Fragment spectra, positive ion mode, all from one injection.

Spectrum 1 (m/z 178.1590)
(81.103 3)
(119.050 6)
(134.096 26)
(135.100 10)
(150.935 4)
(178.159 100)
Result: Likely formula C12H19N ([M+H]+, ion C12H20N+). Retention time: 11.7 min.
Fragment ions: 178.159: C12H20N+ precursor; 134.096: C9H12N+ (loss of C3H8)

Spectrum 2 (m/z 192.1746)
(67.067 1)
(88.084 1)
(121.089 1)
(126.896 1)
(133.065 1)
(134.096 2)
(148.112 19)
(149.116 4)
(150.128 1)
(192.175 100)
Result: Ion formula C13H22N+; adduct and structure open. Retention time: 9.1 min.
Fragment ions: 192.175: C13H22N+ precursor; 150.128: C10H16N+ (loss of C3H6); 148.112: C10H14N+ (loss of C3H8); 134.096: C9H12N+ (loss of C4H10)

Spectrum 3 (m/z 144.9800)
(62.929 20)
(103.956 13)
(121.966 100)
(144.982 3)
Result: No confident match or formula. Retention time: 9.2 min.

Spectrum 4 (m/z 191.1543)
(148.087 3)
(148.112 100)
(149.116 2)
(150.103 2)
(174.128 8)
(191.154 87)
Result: Likely formula C12H18N2 ([M+H]+, ion C12H19N2+). Retention time: 11.7 min.
Fragment ions: 191.154: C12H19N2+ precursor; 174.128: C12H16N+ (loss of NH3); 148.112: C10H14N+ (loss of C2H5N)

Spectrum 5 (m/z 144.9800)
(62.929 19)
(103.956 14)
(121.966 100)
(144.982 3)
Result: Not annotated. Retention time: 9.4 min.

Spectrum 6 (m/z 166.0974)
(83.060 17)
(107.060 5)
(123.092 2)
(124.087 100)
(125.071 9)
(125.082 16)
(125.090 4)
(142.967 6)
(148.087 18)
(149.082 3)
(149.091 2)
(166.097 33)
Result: Likely formula C8H11N3O ([M+H]+, ion C8H12N3O+). Retention time: 11.8 min.
Structure candidates for C8H11N3O [M+H]+, most likely first: 9% N-(2,5-dimethylpyrimidin-4-yl)acetamide, CC(=O)Nc1nc(C)ncc1C (in silico); 4% CC(=O)Nc1cnc(C)nc1C (in silico); 4% CC(=O)Nc1nc(C)cnc1C (in silico); 83% something else
Fragment ions: 166.097: C8H12N3O+ precursor; 148.087: C8H10N3+ (loss of H2O); 125.071: C6H9N2O+ (loss of C2H3N); 124.087: C6H10N3+ (loss of C2H2O); 107.060: C6H7N2+ (loss of C2H5NO); 83.060: C4H7N2+ (loss of C4H5NO)

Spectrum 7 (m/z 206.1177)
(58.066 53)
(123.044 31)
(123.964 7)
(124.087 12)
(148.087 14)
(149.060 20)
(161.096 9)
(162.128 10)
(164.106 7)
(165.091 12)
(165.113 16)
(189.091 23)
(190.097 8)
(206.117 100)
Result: Ion formula C12H16NO2+; adduct and structure open. Retention time: 11.8 min.
Fragment ions: 206.117: C12H16NO2+ precursor; 189.091: C12H13O2+ (loss of NH3); 165.091: C10H13O2+ (loss of C2H3N); 162.128: C11H16N+ (loss of CO2); 161.096: C11H13O+ (loss of CH3NO); 149.060: C9H9O2+ (loss of C3H7N); 123.044: C7H7O2+ (loss of C5H9N); 58.066: C3H8N+ (loss of C9H8O2)

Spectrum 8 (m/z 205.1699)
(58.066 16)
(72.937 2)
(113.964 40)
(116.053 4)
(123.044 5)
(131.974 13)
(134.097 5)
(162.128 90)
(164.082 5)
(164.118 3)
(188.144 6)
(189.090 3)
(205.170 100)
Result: Likely formula C13H20N2 ([M+H]+, ion C13H21N2+). Retention time: 11.8 min.
Structure candidates for C13H20N2 [M+H]+, most likely first: 9% 1-(3,5-dimethylphenyl)-1,4-diazepane, Cc1cc(C)cc(N2CCCNCC2)c1; 5% 1-(2,6-dimethylphenyl)-1,4-diazepane, Cc1cccc(C)c1N1CCCNCC1; 5% 1-(3,4-dimethylphenyl)-1,4-diazepane, Cc1ccc(N2CCCNCC2)cc1C; 81% something else
Fragment ions: 205.170: C13H21N2+ precursor; 188.144: C13H18N+ (loss of NH3); 162.128: C11H16N+ (loss of C2H5N); 134.097: C9H12N+ (loss of C4H9N); 58.066: C3H8N+ (loss of C10H13N)

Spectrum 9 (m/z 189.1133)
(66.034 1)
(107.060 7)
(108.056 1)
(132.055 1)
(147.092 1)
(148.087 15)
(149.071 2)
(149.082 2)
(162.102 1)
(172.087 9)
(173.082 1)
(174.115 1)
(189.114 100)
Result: Ion formula C10H13N4+; adduct and structure open. Possibly formed in the source. Retention time: 11.8 min.
Fragment ions: 189.114: C10H13N4+ precursor; 173.082: C9H9N4+ (loss of CH4); 172.087: C10H10N3+ (loss of NH3); 149.082: C7H9N4+ (loss of C3H4); 148.087: C8H10N3+ (loss of C2H3N); 147.092: C9H11N2+ (loss of CH2N2); 132.055: C7H6N3+ (loss of C3H7N); 108.056: C5H6N3+ (loss of C5H7N); 107.060: C6H7N2+ (loss of C4H6N2); 66.034: C4H4N+ (loss of C6H9N3)

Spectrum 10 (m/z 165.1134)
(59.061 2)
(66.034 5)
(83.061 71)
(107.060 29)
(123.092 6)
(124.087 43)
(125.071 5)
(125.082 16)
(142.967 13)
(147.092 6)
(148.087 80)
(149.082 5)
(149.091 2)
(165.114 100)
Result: Ion formula C8H13N4+; adduct and structure open. Retention time: 11.8 min.
Fragment ions: 165.114: C8H13N4+ precursor; 149.082: C7H9N4+ (loss of CH4); 148.087: C8H10N3+ (loss of NH3); 125.082: C5H9N4+ (loss of C3H4); 124.087: C6H10N3+ (loss of C2H3N); 123.092: C7H11N2+ (loss of CH2N2); 107.060: C6H7N2+ (loss of C2H6N2); 83.061: C4H7N2+ (loss of C4H6N2); 66.034: C4H4N+ (loss of C4H9N3)

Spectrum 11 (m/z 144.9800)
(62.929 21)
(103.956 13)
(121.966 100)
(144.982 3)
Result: Not annotated. Retention time: 8.9 min.

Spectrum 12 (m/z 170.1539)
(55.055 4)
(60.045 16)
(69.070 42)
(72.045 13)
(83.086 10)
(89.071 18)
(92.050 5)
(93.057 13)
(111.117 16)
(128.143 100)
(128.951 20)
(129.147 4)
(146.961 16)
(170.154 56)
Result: Ion formula C10H20NO+; adduct and structure open. Retention time: 11.8 min.
Fragment ions: 170.154: C10H20NO+ precursor; 128.143: C8H18N+ (loss of C2H2O); 111.117: C8H15+ (loss of C2H5NO); 83.086: C6H11+ (loss of C4H9NO); 72.045: C3H6NO+ (loss of C7H14); 69.070: C5H9+ (loss of C5H11NO); 60.045: C2H6NO+ (loss of C8H14); 55.055: C4H7+ (loss of C6H13NO)

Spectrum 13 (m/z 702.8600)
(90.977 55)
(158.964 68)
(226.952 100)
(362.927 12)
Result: No annotation. Retention time: 11.8 min.

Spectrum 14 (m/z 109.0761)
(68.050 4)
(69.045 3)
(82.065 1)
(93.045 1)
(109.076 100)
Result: Ion formula C6H9N2+; adduct and structure open. Retention time: 11.7 min.
Fragment ions: 109.076: C6H9N2+ precursor; 93.045: C5H5N2+ (loss of CH4); 82.065: C5H8N+ (loss of HCN); 69.045: C3H5N2+ (loss of C3H4); 68.050: C4H6N+ (loss of C2H3N)

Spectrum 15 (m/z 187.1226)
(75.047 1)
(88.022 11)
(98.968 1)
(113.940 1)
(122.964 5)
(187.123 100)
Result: Not annotated. Retention time: 8.8 min.

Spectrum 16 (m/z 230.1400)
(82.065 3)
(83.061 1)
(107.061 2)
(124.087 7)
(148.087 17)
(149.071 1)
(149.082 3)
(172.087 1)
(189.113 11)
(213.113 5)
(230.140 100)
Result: Ion formula C12H16N5+; adduct and structure open. Retention time: 11.8 min.
Fragment ions: 230.140: C12H16N5+ precursor; 213.113: C12H13N4+ (loss of NH3); 189.113: C10H13N4+ (loss of C2H3N); 172.087: C10H10N3+ (loss of C2H6N2); 149.082: C7H9N4+ (loss of C5H7N); 148.087: C8H10N3+ (loss of C4H6N2); 124.087: C6H10N3+ (loss of C6H6N2); 107.061: C6H7N2+ (loss of C6H9N3); 83.061: C4H7N2+ (loss of C8H9N3); 82.065: C5H8N+ (loss of C7H8N4)

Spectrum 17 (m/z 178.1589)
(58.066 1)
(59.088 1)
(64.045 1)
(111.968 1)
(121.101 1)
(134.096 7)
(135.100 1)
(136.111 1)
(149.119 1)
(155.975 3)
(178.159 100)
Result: Ion formula C12H20N+; adduct and structure open. Retention time: 9.3 min.
Fragment ions: 178.159: C12H20N+ precursor; 149.119: C10H15N+•; 134.096: C9H12N+ (loss of C3H8); 121.101: C9H13+ (loss of C3H7N); 58.066: C3H8N+ (loss of C9H12)

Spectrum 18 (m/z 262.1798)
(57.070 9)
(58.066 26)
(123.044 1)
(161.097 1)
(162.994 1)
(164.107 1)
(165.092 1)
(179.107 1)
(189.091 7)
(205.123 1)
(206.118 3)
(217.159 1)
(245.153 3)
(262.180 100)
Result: Ion formula C16H24NO2+; adduct and structure open. Retention time: 11.8 min.
Fragment ions: 262.180: C16H24NO2+ precursor; 245.153: C16H21O2+ (loss of NH3); 217.159: C15H21O+ (loss of CH3NO); 206.118: C12H16NO2+ (loss of C4H8); 205.123: C13H17O2+ (loss of C3H7N); 189.091: C12H13O2+ (loss of C4H11N); 179.107: C11H15O2+ (loss of C5H9N); 165.092: C10H13O2+ (loss of C6H11N); 161.097: C11H13O+ (loss of C5H11NO); 123.044: C7H7O2+ (loss of C9H17N); 58.066: C3H8N+; 57.070: C4H9+

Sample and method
Sample origin: Rattus
Acquired on: Q Exactive
Preparation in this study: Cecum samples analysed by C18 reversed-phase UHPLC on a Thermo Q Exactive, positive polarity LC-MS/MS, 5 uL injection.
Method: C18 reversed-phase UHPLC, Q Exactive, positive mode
Material: cecum
Project: SEED - Rat Cecum
Keywords: SEED, CMI, rat, cecum
